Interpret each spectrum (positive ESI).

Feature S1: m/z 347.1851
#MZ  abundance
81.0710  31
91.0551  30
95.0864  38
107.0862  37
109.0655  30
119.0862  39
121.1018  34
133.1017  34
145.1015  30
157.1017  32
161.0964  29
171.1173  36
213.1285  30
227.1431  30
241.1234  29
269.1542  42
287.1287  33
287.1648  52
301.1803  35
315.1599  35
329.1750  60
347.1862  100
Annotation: Main product ions: 329.1750 C20H25O4+, 287.1648 C18H23O3+, 269.1542 C18H21O2+, 119.0862 C9H11+. Composition C20H27O5+; not identified further. Observed at 556 s.

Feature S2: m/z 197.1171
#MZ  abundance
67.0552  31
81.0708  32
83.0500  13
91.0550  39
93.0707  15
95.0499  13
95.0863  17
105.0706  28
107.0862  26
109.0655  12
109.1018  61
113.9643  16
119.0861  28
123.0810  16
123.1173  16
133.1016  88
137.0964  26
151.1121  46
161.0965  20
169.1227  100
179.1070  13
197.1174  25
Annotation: Main product ions: 169.1227 C10H17O2+, 109.1018 C8H13+. Composition C11H17O3+; not identified further. Observed at 569 s.

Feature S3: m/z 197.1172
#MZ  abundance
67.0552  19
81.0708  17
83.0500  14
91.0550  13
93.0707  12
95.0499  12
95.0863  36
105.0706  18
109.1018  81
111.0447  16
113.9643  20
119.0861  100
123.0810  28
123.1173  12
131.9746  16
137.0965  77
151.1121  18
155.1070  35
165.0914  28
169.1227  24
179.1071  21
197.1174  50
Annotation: Composition C11H17O3+; not identified further. Observed at 558 s.

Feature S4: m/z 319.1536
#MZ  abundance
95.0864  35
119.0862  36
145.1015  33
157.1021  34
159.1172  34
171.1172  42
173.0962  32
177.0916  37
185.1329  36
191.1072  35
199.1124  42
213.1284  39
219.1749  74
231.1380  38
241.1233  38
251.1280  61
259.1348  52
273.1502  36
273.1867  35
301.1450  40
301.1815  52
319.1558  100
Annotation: Composition C18H23O5+; not identified further. Observed at 553 s.

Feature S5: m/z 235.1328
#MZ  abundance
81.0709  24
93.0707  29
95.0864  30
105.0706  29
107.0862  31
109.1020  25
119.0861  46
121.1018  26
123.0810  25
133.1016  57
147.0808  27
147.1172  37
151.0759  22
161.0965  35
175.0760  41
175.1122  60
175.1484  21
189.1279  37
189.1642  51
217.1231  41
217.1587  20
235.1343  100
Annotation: Composition C14H19O3+; not identified further. Observed at 554 s.

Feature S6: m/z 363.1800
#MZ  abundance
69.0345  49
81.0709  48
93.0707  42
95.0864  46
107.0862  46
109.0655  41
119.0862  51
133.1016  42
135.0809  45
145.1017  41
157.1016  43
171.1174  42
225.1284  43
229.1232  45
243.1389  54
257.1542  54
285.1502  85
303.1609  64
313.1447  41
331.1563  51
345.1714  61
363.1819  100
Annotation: Ion C20H27O6+, likely [M+H]+ of C20H26O6; structure open. Observed at 555 s.
Structure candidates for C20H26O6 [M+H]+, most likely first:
  Scabrolide C, C=C(C)C1CC(=O)CC2OC(C)(CC2=O)CC2C=C(C(=O)O2)C(OC)C1, p=0.08
  Norcembrene 5, C=C(C)C1CC=C(C(=O)OC)CC(=O)CC2(C)CC(=O)C(CC(=O)C1)O2, p=0.08
  COC1=C(C)C2CC(=O)OC3CC4CCC(O)C(=O)C4(C)C(C1=O)C32C, p=0.04
  none of these, p=0.80

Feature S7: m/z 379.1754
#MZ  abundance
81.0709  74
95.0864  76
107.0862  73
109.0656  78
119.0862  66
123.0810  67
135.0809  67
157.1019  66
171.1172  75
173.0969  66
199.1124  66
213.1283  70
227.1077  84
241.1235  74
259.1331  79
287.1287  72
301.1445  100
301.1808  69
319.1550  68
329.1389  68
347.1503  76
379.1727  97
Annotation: Unassigned. Observed at 555 s.

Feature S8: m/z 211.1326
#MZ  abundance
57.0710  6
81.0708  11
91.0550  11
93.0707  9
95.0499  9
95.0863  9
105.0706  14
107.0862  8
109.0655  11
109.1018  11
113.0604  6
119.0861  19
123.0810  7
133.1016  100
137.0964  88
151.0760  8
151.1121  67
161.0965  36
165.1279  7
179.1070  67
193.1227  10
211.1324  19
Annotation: Peaks explained: 179.1070 C11H15O2+, 161.0965 C11H13O+, 151.1121 C10H15O+, 137.0964 C9H13O+. Composition C12H19O3+; not identified further. Observed at 572 s.

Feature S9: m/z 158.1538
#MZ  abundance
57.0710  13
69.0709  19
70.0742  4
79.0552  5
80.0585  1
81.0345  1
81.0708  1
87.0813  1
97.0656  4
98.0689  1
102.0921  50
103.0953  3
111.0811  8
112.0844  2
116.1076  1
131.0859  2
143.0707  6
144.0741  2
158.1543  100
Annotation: Ion C9H20NO+, likely [M+H]+ of C9H19NO; structure open. Observed at 559 s.

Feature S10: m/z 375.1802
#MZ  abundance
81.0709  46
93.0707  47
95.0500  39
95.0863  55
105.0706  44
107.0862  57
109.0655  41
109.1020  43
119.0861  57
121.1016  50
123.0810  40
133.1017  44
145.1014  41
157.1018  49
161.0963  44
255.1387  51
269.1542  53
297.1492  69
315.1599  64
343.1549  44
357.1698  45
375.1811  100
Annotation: Composition C21H27O6+; not identified further. Observed at 557 s.

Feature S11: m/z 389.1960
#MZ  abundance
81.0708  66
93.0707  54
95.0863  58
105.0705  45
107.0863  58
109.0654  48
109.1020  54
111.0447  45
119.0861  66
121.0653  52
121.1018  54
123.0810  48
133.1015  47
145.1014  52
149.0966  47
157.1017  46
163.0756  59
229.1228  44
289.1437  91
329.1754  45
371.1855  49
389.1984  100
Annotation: Fragments: 289.1437 C17H21O4+, 163.0756 C10H11O2+, 119.0861 C9H11+, 81.0708 C6H9+. Composition C22H29O6+; not identified further. Observed at 557 s.

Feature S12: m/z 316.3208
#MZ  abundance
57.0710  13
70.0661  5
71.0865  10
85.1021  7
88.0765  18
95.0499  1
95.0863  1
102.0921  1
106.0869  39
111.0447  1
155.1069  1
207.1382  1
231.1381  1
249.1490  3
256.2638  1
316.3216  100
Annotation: Main product ions: 85.1021 C6H13+, 71.0865 C5H11+, 57.0710 C4H9+. Composition C19H42NO2+; not identified further. Observed at 559 s.

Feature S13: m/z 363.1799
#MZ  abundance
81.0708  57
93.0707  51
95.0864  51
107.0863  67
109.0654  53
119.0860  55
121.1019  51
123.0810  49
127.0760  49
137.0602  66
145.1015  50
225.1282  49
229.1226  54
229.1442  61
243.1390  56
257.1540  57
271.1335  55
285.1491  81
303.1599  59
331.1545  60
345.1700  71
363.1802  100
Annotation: Ion C20H27O6+, likely [M+H]+ of C20H26O6; structure open. Observed at 565 s.

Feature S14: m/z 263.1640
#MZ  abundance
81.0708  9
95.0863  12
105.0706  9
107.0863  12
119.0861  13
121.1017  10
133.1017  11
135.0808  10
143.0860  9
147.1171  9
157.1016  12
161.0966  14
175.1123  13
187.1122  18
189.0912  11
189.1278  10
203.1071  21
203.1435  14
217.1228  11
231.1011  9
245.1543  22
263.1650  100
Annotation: Fragment formulas: 245.1543 C16H21O2+, 203.1071 C13H15O2+. Level 3: related to the [M+H]+ ion of parthenolide, C=C1C(=O)OC2C1CCC(C)=CCCC1(C)OC21, with +CH2 (+14.0157 Da). 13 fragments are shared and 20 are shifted. Likely C16H22O3, observed as [M+H]+. The scaffold is a hypothesis. Observed at 559 s.

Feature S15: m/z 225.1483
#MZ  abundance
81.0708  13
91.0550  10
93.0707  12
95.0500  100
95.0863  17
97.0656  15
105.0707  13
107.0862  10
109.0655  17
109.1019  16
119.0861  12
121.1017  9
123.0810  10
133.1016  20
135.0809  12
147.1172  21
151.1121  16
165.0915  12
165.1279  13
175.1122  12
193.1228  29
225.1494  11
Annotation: Ion C13H21O3+, likely [M+H]+ of C13H20O3; structure open. Observed at 554 s.

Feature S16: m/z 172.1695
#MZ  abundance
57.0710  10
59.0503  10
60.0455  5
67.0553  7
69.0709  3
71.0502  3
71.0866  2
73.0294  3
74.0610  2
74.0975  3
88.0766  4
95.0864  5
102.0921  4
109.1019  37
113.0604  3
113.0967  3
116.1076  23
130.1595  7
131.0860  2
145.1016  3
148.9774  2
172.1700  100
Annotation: Peaks explained: 116.1076 C6H14NO+, 109.1019 C8H13+, 57.0710 C4H9+. Ion C10H22NO+, likely [M+H]+ of C10H21NO; structure open. Observed at 553 s.
Structure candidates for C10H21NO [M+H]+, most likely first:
  N,N-Dibutylacetamide, CCCCN(CCCC)C(C)=O, p=0.10
  none of these, p=0.90

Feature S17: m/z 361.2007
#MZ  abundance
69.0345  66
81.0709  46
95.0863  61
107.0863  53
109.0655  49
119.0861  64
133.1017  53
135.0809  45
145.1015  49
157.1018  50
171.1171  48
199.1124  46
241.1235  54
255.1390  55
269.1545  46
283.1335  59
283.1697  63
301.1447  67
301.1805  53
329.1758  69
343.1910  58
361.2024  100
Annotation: Composition C21H29O5+; not identified further. Observed at 556 s.

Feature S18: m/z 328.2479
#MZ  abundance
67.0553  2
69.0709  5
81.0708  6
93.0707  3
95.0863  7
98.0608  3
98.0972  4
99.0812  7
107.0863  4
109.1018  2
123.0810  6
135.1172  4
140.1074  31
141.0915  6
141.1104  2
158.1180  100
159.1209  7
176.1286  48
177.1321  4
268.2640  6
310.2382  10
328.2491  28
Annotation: The precursor loses H2O (water) to 310.2382. Level 3: C18H33NO4 | [M+H]+ | CC(C)CC1NC(=O)CCCCCCCC(C)OC(=O)CC1O or isomer. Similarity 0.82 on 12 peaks. Observed at 558 s.

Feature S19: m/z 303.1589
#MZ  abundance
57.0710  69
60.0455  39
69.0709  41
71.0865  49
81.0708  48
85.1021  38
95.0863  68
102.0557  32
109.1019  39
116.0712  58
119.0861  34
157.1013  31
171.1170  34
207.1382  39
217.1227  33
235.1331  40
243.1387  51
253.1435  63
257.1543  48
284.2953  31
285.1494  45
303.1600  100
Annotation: Composition C18H23O4+; not identified further. Observed at 565 s.

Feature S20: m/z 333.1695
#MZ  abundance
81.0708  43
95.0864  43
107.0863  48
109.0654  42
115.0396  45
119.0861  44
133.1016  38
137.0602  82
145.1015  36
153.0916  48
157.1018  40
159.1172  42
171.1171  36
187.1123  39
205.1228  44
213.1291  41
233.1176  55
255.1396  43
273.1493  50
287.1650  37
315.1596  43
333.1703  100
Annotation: Composition C19H25O5+; not identified further. Observed at 554 s.

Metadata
Source given for the study: environmental samples
Material: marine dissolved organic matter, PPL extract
Method: laboratory 12
Extract: PPL solid-phase extraction
Study: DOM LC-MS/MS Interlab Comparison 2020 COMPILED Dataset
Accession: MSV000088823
